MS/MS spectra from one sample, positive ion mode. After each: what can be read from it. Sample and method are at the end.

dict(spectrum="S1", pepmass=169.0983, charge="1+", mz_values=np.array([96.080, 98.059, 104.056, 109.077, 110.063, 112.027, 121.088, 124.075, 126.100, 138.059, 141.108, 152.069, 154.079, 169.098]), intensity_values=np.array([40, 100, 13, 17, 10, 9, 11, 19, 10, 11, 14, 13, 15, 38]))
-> C8H13N2O2+; most likely C8H12N2O2 as [M+H]+. No structure assigned. It comes off at 0.5 min.
Annotated peaks: 96.080 C6H10N+ (loss of C2H3NO2) | 98.059 C5H8NO+ (loss of C3H5NO) | 109.077 C6H9N2+ (loss of C2H4O2) | 124.075 C7H10NO+ (loss of CH3NO) | 152.069 C8H10NO2+ (loss of NH3) | 169.098 precursor
Candidates for C8H12N2O2 [M+H]+, with the chance of each: Cyclo(-Ala-Pro), CC1N=C(O)C2CCCN2C1=O (0.53) | 3-methyl-6-propan-2-ylidenepiperazine-2,5-dione, CC(C)=C1NC(=O)C(C)NC1=O (0.09) | CC1C(=O)NC(=O)C2CCCN12 (0.03) | not listed (0.35)

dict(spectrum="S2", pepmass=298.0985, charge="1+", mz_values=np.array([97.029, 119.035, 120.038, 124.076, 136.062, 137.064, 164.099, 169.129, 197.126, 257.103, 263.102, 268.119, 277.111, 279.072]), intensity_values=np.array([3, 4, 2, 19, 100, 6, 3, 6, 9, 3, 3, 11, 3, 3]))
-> C11H16N5O3S+; most likely C11H15N5O3S as [M+H]+. No structure assigned. Class: 5'-deoxyribonucleosides. It comes off at 0.8 min.
Annotated peaks: 124.076 C7H10NO+ (loss of C4H6N4O2S) | 136.062 C5H6N5+ (loss of C6H10O3S)
Candidates for C11H15N5O3S [M+H]+, with the chance of each: 5'-methylthioadenosine, CSCC1OC(n2cnc3c(N)ncnc32)C(O)C1O (0.18) | CSC1C(O)C(CO)OC1n1cnc2c(N)ncnc21 (0.10) | CC1(n2cnc3c(N)ncnc32)OC(CO)C(O)C1S (0.05) | 2-(6-aminopurin-9-yl)-5-(1-sulfanylethyl)oxolane-3,4-diol, CC(S)C1OC(n2cnc3c(N)ncnc32)C(O)C1O (0.04) | 2-(6-aminopurin-9-yl)-5-(2-sulfanylethyl)oxolane-3,4-diol, Nc1ncnc2c1ncn2C1OC(CCS)C(O)C1O (0.03) | not listed (0.60)

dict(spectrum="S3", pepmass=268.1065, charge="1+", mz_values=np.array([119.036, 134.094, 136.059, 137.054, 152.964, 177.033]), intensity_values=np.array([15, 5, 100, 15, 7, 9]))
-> C10H14N5O4+; most likely C10H13N5O4 as [M+H]+. No structure assigned. Class: Purine nucleosides. It comes off at 0.8 min.
Annotated peaks: 119.036 C5H3N4+ (loss of C5H11NO4)
Candidates for C10H13N5O4 [M+H]+, with the chance of each: Adenosine, Nc1ncnc2c1ncn2C1OC(CO)C(O)C1O (0.30) | Nc1ncnc2c1ncn2C(CO)OC(C=O)CO (0.05) | 4-(6-aminopurin-9-yl)-2-(hydroxymethyl)oxolane-3,4-diol, Nc1ncnc2c1ncn2C1(O)COC(CO)C1O (0.05) | 2-(hydroxymethyl)-5-(2-imino-1H-purin-9-yl)oxolane-3,4-diol, N=c1nc2c(c[nH]1)ncn2C1OC(CO)C(O)C1O (0.03) | not listed (0.57)

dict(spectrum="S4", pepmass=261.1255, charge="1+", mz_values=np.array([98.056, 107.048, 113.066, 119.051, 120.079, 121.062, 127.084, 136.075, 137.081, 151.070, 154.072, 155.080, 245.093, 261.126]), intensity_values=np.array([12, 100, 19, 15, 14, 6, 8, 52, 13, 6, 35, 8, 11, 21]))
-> Formula C14H16N2O3, ion [M+H]+. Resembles cyclo(tyrosyl-prolyl) (O=C1C(Cc2ccc(O)cc2)N=C(O)C2CCCN12) but not peak for peak; possibly an isomer. (Organic acids and derivatives / Carboxylic acids and derivatives). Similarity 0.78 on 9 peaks. It comes off at 1.1 min.
Annotated peaks: 107.048 C7H7O+ (loss of C7H10N2O2) | 119.051 C8H7O+ (loss of C6H10N2O2) | 136.075 C8H10NO+ (loss of C6H7NO2) | 155.080 C7H11N2O2+ (loss of C7H6O) | 261.126 precursor

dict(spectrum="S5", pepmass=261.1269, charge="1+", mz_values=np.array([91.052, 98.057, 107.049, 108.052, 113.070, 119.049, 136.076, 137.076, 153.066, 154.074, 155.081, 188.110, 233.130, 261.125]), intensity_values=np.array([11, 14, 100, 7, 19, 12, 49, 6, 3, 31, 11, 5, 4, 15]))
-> cyclo(tyrosyl-prolyl), O=C1NC(Cc2ccc(O)cc2)C(=O)N2CCCC12 or a close isomer (C14H16N2O3, [M+H]+). Class: Carboxylic acids and derivatives. It comes off at 1.5 min.
Annotated peaks: 91.052 C2H7N2O2+ (loss of C12H10O) | 107.049 C7H7O+ (loss of C7H10N2O2) | 113.070 C5H9N2O+ (loss of C9H8O2) | 119.049 C8H7O+ (loss of C6H10N2O2) | 136.076 C8H10NO+ (loss of C6H7NO2) | 155.081 C7H11N2O2+ (loss of C7H6O) | 261.125 precursor
Candidates for C14H16N2O3 [M+H]+, with the chance of each: cyclo(tyrosyl-prolyl), O=C1NC(Cc2ccc(O)cc2)C(=O)N2CCCC12 (0.91) | not listed (0.09)

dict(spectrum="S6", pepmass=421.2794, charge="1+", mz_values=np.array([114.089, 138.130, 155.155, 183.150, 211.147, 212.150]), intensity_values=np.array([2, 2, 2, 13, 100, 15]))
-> Ion formula C22H37N4O4+; adduct and structure open. Class: Carboxylic acids and derivatives. It comes off at 1.7 min.
Annotated peaks: 183.150 C10H19N2O+ | 211.147 C16H19+

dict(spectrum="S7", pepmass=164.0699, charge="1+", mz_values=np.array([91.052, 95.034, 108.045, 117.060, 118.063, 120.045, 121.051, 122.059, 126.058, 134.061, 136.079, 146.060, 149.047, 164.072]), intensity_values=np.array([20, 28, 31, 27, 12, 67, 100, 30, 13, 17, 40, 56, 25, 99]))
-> C9H10NO2+; most likely C9H9NO2 as [M+H]+. No structure assigned. It comes off at 1.8 min.
Annotated peaks: 108.045 C6H6NO+ (loss of C3H4O) | 120.045 C7H6NO+ (loss of C2H4O) | 122.059 C7H8NO+ (loss of C2H2O) | 134.061 C8H8NO+ (loss of CH2O) | 146.060 C9H8NO+ (loss of H2O) | 164.072 precursor
Candidates for C9H9NO2 [M+H]+, with the chance of each: 3,4-dihydro-2H-quinolizine-1,6-dione, O=C1CCCn2c1cccc2=O (0.18) | 3-hydroxy-5-methyl-5,6-dihydrocyclopenta[b]pyridin-7-one, CC1CC(=O)c2ncc(O)cc21 (0.14) | not listed (0.68)

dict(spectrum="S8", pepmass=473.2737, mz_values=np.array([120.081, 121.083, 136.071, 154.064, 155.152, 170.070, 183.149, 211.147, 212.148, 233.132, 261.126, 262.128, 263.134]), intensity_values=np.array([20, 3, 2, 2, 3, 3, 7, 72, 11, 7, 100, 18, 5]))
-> Unknown. It comes off at 1.8 min.

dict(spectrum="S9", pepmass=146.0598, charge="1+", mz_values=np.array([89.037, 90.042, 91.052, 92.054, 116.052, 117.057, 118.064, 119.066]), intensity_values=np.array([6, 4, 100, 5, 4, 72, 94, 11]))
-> [M+H]+, C9H7NO, O=Cc1cccc2[nH]ccc12, Indole-4-carboxaldehyde [level 2] Ambiguous: 6-Quinolinol (Oc1ccc2ncccc2c1) fits too. Compound class: Organoheterocyclic compounds / Indoles and derivatives. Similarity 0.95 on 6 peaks. It comes off at 2.4 min.
Annotated peaks: 118.064 C8H8N+ (loss of CO)

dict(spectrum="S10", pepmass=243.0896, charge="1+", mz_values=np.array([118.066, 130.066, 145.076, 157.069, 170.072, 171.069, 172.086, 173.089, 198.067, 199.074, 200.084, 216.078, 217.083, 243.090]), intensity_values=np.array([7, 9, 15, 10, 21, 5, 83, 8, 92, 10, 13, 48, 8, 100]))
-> lumichrome, C12H10N4O2, [M+H]+, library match (level 2). SMILES Cc1cc2nc3[nH]c(=O)[nH]c(=O)c3nc2cc1C. (Pteridines and derivatives). It comes off at 2.5 min.
Annotated peaks: 118.066 C8H8N+ (loss of C4H3N3O2) | 130.066 C9H8N+ (loss of C3H3N3O2) | 145.076 C9H9N2+ (loss of C3H2N2O2) | 170.072 C10H8N3+ (loss of C2H3NO2) | 172.086 C10H10N3+ (loss of C2HNO2) | 198.067 C11H8N3O+ (loss of CH3NO) | 200.084 C11H10N3O+ (loss of HNCO) | 216.078 C11H10N3O2+ (loss of HCN) | 243.090 precursor

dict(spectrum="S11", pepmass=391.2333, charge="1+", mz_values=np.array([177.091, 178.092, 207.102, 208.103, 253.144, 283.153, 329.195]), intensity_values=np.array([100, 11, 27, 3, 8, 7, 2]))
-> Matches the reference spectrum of Hexa(methoxymethyl)melamine. Formula C15H30N6O6, ion [M+H]+, structure COCN(COC)c1nc(N(COC)COC)nc(N(COC)COC)n1. Compound class: Organic nitrogen compounds > Organonitrogen compounds. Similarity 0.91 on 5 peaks. It comes off at 3.3 min.
Annotated peaks: 177.091 C11H13O2+ | 329.195 C13H25N6O4+ (loss of C2H6O2)

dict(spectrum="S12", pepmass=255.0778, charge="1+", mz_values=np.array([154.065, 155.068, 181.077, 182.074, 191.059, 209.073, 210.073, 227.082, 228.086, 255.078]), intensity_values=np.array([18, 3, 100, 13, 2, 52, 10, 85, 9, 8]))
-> C14H11N2O3+; most likely C14H10N2O3 as [M+H]+. No structure assigned. It comes off at 3.5 min.
Annotated peaks: 154.065 C11H8N+ (loss of C3H3NO3) | 181.077 C12H9N2+ (loss of C2H2O3) | 209.073 C13H9N2O+ (loss of CH2O2) | 227.082 C13H11N2O2+ (loss of CO) | 255.078 precursor
Candidates for C14H10N2O3 [M+H]+, with the chance of each: 9H-Pyrido(3,4-b)indole-3-carboxylic acid, 1-acetyl-, CC(=O)c1nc(C(=O)O)cc2c1[nH]c1ccccc12 (0.15) | O=C(O)c1cc2c([nH]c3ccccc32)c(C=CO)n1 (in silico) (0.10) | not listed (0.75)

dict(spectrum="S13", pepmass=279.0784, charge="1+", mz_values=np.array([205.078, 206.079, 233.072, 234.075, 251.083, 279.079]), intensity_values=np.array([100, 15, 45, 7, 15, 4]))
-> C16H11N2O3+; most likely C16H10N2O3 as [M+H]+. No structure assigned. It comes off at 3.6 min.
Annotated peaks: 205.078 C14H9N2+ (loss of C2H2O3) | 233.072 C15H9N2O+ (loss of CH2O2) | 251.083 C15H11N2O2+ (loss of CO) | 279.079 precursor
Candidates for C16H10N2O3 [M+H]+, with the chance of each: 1-(furan-3-yl)-9H-pyrido[3,4-b]indole-3-carboxylic acid, O=C(O)c1cc2c([nH]c3ccccc32)c(-c2ccoc2)n1 (0.17) | Dehydroxymethylflazine, O=C(O)c1cc2c([nH]c3ccccc32)c(-c2ccco2)n1 (0.15) | not listed (0.68)

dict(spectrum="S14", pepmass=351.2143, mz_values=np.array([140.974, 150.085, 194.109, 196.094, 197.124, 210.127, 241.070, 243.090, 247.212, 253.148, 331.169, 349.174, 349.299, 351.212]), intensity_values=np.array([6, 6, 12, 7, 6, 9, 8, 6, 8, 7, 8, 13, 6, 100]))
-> No confident match or formula. It comes off at 4.3 min.

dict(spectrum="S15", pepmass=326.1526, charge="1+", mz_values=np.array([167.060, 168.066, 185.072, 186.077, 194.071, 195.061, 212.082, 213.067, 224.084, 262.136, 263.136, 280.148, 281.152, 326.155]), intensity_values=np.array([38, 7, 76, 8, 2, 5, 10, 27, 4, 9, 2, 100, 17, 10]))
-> C18H20N3O3+; most likely C18H19N3O3 as [M+H]+. No structure assigned. It comes off at 4.8 min.
Annotated peaks: 167.060 C11H7N2+ (loss of C7H13NO3) | 185.072 C11H9N2O+ (loss of C7H11NO2) | 212.082 C12H10N3O+ (loss of C6H10O2) | 213.067 C12H9N2O2+ (loss of C6H11NO) | 224.084 C13H10N3O+ (loss of C5H10O2) | 262.136 C17H16N3+ (loss of CH2O2 + H2O) | 280.148 C17H18N3O+ (loss of CH2O2)
Candidates for C18H19N3O3 [M+H]+, with the chance of each: CCC(C)C(NC(=O)c1cc2c(cn1)[nH]c1ccccc12)C(=O)O (0.12) | CCC(C)C(NC(=O)c1nccc2c1[nH]c1ccccc12)C(=O)O (in silico) (0.09) | CC(C)CC(NC(=O)c1cc2c(cn1)[nH]c1ccccc12)C(=O)O (0.05) | not listed (0.74)

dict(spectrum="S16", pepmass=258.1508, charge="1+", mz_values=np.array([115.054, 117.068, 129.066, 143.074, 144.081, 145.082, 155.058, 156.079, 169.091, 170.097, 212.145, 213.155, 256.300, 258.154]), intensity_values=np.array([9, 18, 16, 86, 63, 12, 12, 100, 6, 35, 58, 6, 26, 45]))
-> C16H20NO2+; most likely C16H19NO2 as [M+H]+. No structure assigned. Class: Carboxylic acids and derivatives. It comes off at 4.9 min.
Annotated peaks: 115.054 C9H7+ (loss of C7H13NO2) | 144.081 C10H10N+ (loss of C6H10O2) | 156.079 C11H10N+ (loss of C5H10O2) | 170.097 C12H12N+ (loss of C4H8O2) | 212.145 C15H18N+ (loss of CH2O2)
Candidates for C16H19NO2 [M+H]+, with the chance of each: 4-methyl-2-(naphthalen-2-ylamino)pentanoic acid, CC(C)CC(Nc1ccc2ccccc2c1)C(=O)O (0.15) | not listed (0.85)

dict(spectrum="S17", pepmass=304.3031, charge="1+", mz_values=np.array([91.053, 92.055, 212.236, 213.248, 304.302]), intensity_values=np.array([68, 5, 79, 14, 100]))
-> Benzododecinium, CCCCCCCCCCCC[N+](C)(C)Cc1ccccc1 or a close isomer (C21H38N, [M]+). Class: Benzene and substituted derivatives. It comes off at 5.2 min.
Annotated peaks: 91.053 C7H7+ | 212.236 C14H30N+ (loss of C7H8) | 304.302 precursor
Candidates for C21H38N [M]+, with the chance of each: Benzododecinium, CCCCCCCCCCCC[N+](C)(C)Cc1ccccc1 (0.96) | not listed (0.04)

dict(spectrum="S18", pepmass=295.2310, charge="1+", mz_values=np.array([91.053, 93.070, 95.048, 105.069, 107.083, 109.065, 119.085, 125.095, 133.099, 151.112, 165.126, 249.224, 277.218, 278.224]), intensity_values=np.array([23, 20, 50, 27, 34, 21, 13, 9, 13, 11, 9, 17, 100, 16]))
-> Ion formula C18H31O3+; adduct and structure open. It comes off at 5.7 min.
Annotated peaks: 91.053 C7H7+ | 93.070 C7H9+ | 95.048 C6H7O+ | 105.069 C8H9+ (loss of C10H22O3) | 109.065 C7H9O+ (loss of C11H22O2) | 119.085 C9H11+ (loss of C9H20O3) | 125.095 C8H13O+ (loss of C10H18O2) | 151.112 C10H15O+ (loss of C8H16O2) | 165.126 C11H17O+ (loss of C7H14O2) | 249.224 C17H29O+ (loss of CH2O2) | 277.218 C18H29O2+ (loss of H2O)

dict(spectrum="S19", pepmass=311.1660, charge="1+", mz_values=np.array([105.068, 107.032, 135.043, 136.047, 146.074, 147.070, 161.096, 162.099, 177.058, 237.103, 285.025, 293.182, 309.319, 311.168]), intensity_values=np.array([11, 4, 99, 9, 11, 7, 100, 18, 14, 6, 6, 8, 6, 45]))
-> Neutral formula C20H22O3 ([M+H]+); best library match Avobenzone, SMILES COc1ccc(C(=O)CC(=O)c2ccc(C(C)(C)C)cc2)cc1. Compound class: Linear 1,3-diarylpropanoids. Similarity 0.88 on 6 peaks. It comes off at 6.7 min.
Annotated peaks: 135.043 C8H7O2+ methylenedioxybenzyl or methoxybenzoyl | 161.096 C11H13O+ (piece *C(=O)c1ccc(C(C)(C)C)cc1) | 311.168 precursor

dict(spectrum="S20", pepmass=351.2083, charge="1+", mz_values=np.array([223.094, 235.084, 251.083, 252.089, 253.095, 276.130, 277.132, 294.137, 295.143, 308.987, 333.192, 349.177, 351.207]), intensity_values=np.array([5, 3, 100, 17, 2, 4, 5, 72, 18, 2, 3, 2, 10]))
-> C22H26N2O2, [M+H]+: 1,4-Bis(butylamino)anthracene-9,10-dione or an isomer (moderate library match). CCCCNc1ccc(NCCCC)c2c1C(=O)c1ccccc1C2=O. (Benzenoids / Anthracenes). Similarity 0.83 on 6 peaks. It comes off at 7.2 min.
Annotated peaks: 251.083 C15H11N2O2+ (loss of C7H16) | 277.132 C18H17N2O+ (loss of C4H10O) | 351.207 precursor

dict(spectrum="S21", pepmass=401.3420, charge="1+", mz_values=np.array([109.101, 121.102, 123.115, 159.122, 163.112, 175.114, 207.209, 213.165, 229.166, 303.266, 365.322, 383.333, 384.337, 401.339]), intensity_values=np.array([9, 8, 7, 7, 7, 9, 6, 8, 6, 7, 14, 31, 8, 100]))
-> Ion formula C27H45O2+; adduct and structure open. Class: Steroids and steroid derivatives. It comes off at 7.8 min.
Annotated peaks: 109.101 C8H13+ | 121.102 C9H13+ | 163.112 C11H15O+ | 175.114 C12H15O+ | 207.209 C15H27+ (loss of C12H18O2) | 213.165 C16H21+ (loss of C11H24O2) | 303.266 C21H35O+ (loss of C6H10O) | 365.322 C27H41+ (loss of 2 H2O) | 383.333 C27H43O+ (loss of H2O) | 401.339 precursor
Candidates for C27H44O2 [M+H]+, with the chance of each: alfacalcidol, C=C1C(=CC=C2CCCC3(C)C2CCC3C(C)CCCC(C)C)CC(O)CC1O (0.25) | 7-Oxocholesterol, CC(C)CCCC(C)C1CCC2C3C(=O)C=C4CC(O)CCC4(C)C3CCC12C (0.07) | not listed (0.68)

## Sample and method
MS platform: micrOTOF-Q II
Run type: medium control
Project: Marine Actinos including LomC and Lym standards
